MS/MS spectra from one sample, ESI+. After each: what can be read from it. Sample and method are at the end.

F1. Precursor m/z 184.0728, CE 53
56.0500 11 C3H6N+
58.0655 10 C3H8N+
60.0812 21 C3H10N+
70.0655 3
71.0732 46
86.0967 75 C5H12N+ (loss of H3PO4)
91.9511 9
98.9844 100 H4O4P+ (loss of C5H11N)
104.1075 5 C5H14NO+ (loss of HPO3)
125.0002 57 C2H6O4P+ (loss of C3H9N)
168.0163 3
184.0738 69 precursor
ID: The ion is C5H15NO4P+. Possibly formed in the source. Confidence 1.00. tR 549 s.

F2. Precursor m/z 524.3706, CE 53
56.0499 10 C3H6N+
57.0339 1
57.0703 3
58.0655 5 C3H8N+
59.0732 1
60.0812 25 C3H10N+
70.0653 2
71.0732 53
86.0966 100 C5H12N+
98.9844 80 H4O4P+
104.1072 10 C5H14NO+
116.9949 1
125.0001 62 C2H6O4P+
184.0737 82 C5H15NO4P+
506.3607 2
524.3722 63 precursor
ID: Lipid: LPC 18:0 (C26H54NO7P, [M+H]+). The spectrum gives chain length, not branching or attachment site. tR 542 s.

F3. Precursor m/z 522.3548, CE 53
55.0547 4
56.0499 10 C3H6N+
58.0393 2
58.0655 6 C3H8N+
59.0733 1
60.0812 27 C3H10N+
67.0545 2
69.0701 2
70.0654 1
71.0732 57
86.0966 100 C5H12N+
98.9844 86 H4O4P+
104.1072 10 C5H14NO+
116.9951 1
125.0001 61 C2H6O4P+
184.0737 70 C5H15NO4P+
504.3457 1
522.3561 43 precursor
ID: LPC 18:1, C26H52NO7P, [M+H]+; lysophosphatidylcholine by its class-specific fragments. tR 542 s.

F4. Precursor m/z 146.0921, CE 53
56.0499 6 C3H6N+ (loss of C2H6N2O2)
58.0655 1
60.0561 26
60.0811 2
61.0112 1
68.0497 4 C4H6N+ (loss of CH6N2O2)
69.0338 29 C4H5O+ (loss of CH7N3O)
83.0605 3 C4H7N2+ (loss of CH5NO2)
86.0603 98 C4H8NO+ (loss of CH4N2O)
87.0443 100 C4H7O2+ from *CCCC(=O)O
91.0546 1
104.0709 17 C4H10NO2+ (loss of CH2N2)
111.0556 11 C5H7N2O+ (loss of H2O + NH3)
118.0651 1
122.9705 1
128.0823 12 C5H10N3O+ (loss of H2O)
129.0663 4
146.0929 97 precursor
ID: C5H11N3O2, seen as [M+H]+. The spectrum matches 4-guanidinobutanoic acid, N=C(N)NCCCC(=O)O (MSI level 2). Class: Organic acids and derivatives > Carboxylic acids and derivatives. tR 556 s.

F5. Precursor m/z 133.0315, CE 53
53.0391 7 C4H5+ (loss of CH4O2S)
57.0340 6 C3H5O+ (loss of C2H4OS)
58.9954 21 C2H3S+ (loss of C3H6O2)
61.0111 100 C2H5S+ (loss of C3H4O2)
70.9953 7 C3H3S+ (loss of C2H6O2)
72.0031 25
74.9902 4 C2H3OS+ (loss of C3H6O)
75.0265 3
77.0058 5 C2H5OS+ (loss of C3H4O)
85.0109 10 C4H5S+ (loss of CH4O2)
85.0286 10 C4H5O2+ (loss of CH4S)
87.0266 89 C4H7S+ (loss of CH2O2)
87.1002 2
89.0423 1
91.0214 3
105.0009 5 C3H5O2S+ (loss of C2H4)
105.0373 4
133.0322 36 precursor
ID: The ion is C5H9O2S+. Confidence 1.00. tR 552 s.

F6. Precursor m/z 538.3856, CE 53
55.0548 2
56.0500 18 C3H6N+
57.0340 2
57.0706 5 C4H9+
58.0656 13 C3H8N+
59.0734 2
60.0812 57 C3H10N+
67.0545 2
70.0654 3
71.0733 79
86.0967 100 C5H12N+
91.9521 2
98.9845 81 H4O4P+
104.1074 64 C5H14NO+
125.0002 48 C2H6O4P+
184.0739 49 C5H15NO4P+
520.3796 2
538.3884 83 precursor
ID: Fragments are those of a lysophosphatidylcholine. Mass fits LPC 19:0, C27H56NO7P, as [M+H]+. tR 549 s.

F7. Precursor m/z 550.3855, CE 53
55.0547 9 C4H7+
56.0499 16 C3H6N+
57.0703 1
58.0656 11 C3H8N+
59.0734 3
60.0812 50 C3H10N+
67.0546 3
69.0702 4
70.0653 2
71.0732 70
81.0704 2
86.0967 100 C5H12N+
98.9845 68 H4O4P+
104.1073 60 C5H14NO+
125.0002 49 C2H6O4P+
184.0738 50 C5H15NO4P+
532.3788 2
550.3880 87 precursor
ID: Fragments are those of a lysophosphatidylcholine. Mass fits LPC 20:1, C28H56NO7P, as [M+H]+. tR 546 s.

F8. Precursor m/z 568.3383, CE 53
55.0547 1
56.0500 15 C3H6N+
58.0656 7 C3H8N+
59.0733 2
60.0812 39 C3H10N+
67.0545 4 C5H7+
70.0654 2
71.0732 69
79.0544 4 C6H7+
86.0967 100 C5H12N+
91.0545 6 C7H7+
95.0493 3
98.9845 85 H4O4P+
104.1072 32 C5H14NO+
116.9951 2
125.0002 58 C2H6O4P+
184.0738 58 C5H15NO4P+
552.3460 2
ID: [M+H]+ of LPC 22:6, C30H50NO7P (rule-based lipid annotation). tR 543 s.

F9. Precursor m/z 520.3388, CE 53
55.0547 3
56.0499 10 C3H6N+
58.0655 5 C3H8N+
59.0732 1
60.0812 25 C3H10N+
67.0545 5 C5H7+
70.0653 2
71.0732 56
79.0544 2
81.0700 3
86.0966 100 C5H12N+
98.9844 85 H4O4P+
104.1072 9 C5H14NO+
116.9949 1
125.0001 61 C2H6O4P+
184.0737 76 C5H15NO4P+
502.3299 1
520.3409 55 precursor
ID: Fragments are those of a lysophosphatidylcholine. Mass fits LPC 18:2, C26H50NO7P, as [M+H]+. tR 543 s.

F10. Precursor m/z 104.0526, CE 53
56.0500 31 C3H6N+ (loss of CH4S)
58.0656 8 C3H8N+ (loss of CH2S)
59.0735 1
60.0812 15 C3H10N+ (loss of CS)
61.0111 100 C2H5S+ (loss of C2H5N)
ID: Ion C4H10NS+, likely [M+H]+ of C4H9NS; structure open. Confidence 0.94. tR 556 s.
Possible structures for C4H9NS [M+H]+ (probability): CSCCC=N (in silico): 0.17 | 1-(methylsulfanylmethyl)aziridine, CSCN1CC1: 0.10 | N-(methylsulfanylmethyl)ethenamine, C=CNCSC: 0.05 | not listed: 0.68

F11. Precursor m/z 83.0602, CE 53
55.0549 23
56.0499 100 C3H6N+ (loss of HCN)
61.0373 18
62.0521 19
69.0576 37
ID: Ion C4H7N2+, likely [M+H]+ of C4H6N2; structure open. Confidence 0.79. tR 556 s.
Possible structures for C4H6N2 [M+H]+ (probability): Fomepizole, Cc1cn[nH]c1: 0.33 | 4-methylimidazole, Cc1cnc[nH]1: 0.09 | 1-Methylimidazole, Cn1ccnc1: 0.08 | 2-Methylimidazole, Cc1ncc[nH]1: 0.07 | not listed: 0.43

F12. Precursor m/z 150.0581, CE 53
56.0500 85 C3H6N+ (loss of C2H6O2S)
58.9953 2 C2H3S+ (loss of C3H9NO2)
61.0111 100 C2H5S+ (loss of C3H7NO2)
72.0030 1
74.0239 7 C2H4NO2+ (loss of C3H8S)
74.0603 4 C3H8NO+ (loss of C2H4OS)
84.0449 2 C4H6NO+ (loss of CH6OS)
85.0288 1 C4H5O2+ (loss of CH7NS)
87.0266 7 C4H7S+ (loss of CH5NO2)
102.0553 9 C4H8NO2+ (loss of CH4S)
104.0531 29 C4H10NS+ (loss of CH2O2)
110.8513 1
133.0322 22 C5H9O2S+ (loss of NH3)
150.0591 3 precursor
ID: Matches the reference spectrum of Methionine. Formula C5H11NO2S, ion [M+H]+, structure C(CC(N)C(=O)O)SC. Belongs to Organic acids and derivatives > Carboxylic acids and derivatives. tR 550 s.

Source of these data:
Source: Rattus norvegicus
Acquired on: Thermo Q Exactive Orbitrap
Time: 3 weeks treatment
Material: serum
Treatment: vehicle (saline)
Health: control (group housed)
This injection: chromatography: HILIC; SeQuant ZIC-HILIC (150 x 2.1mm,5um); group: Control
Title: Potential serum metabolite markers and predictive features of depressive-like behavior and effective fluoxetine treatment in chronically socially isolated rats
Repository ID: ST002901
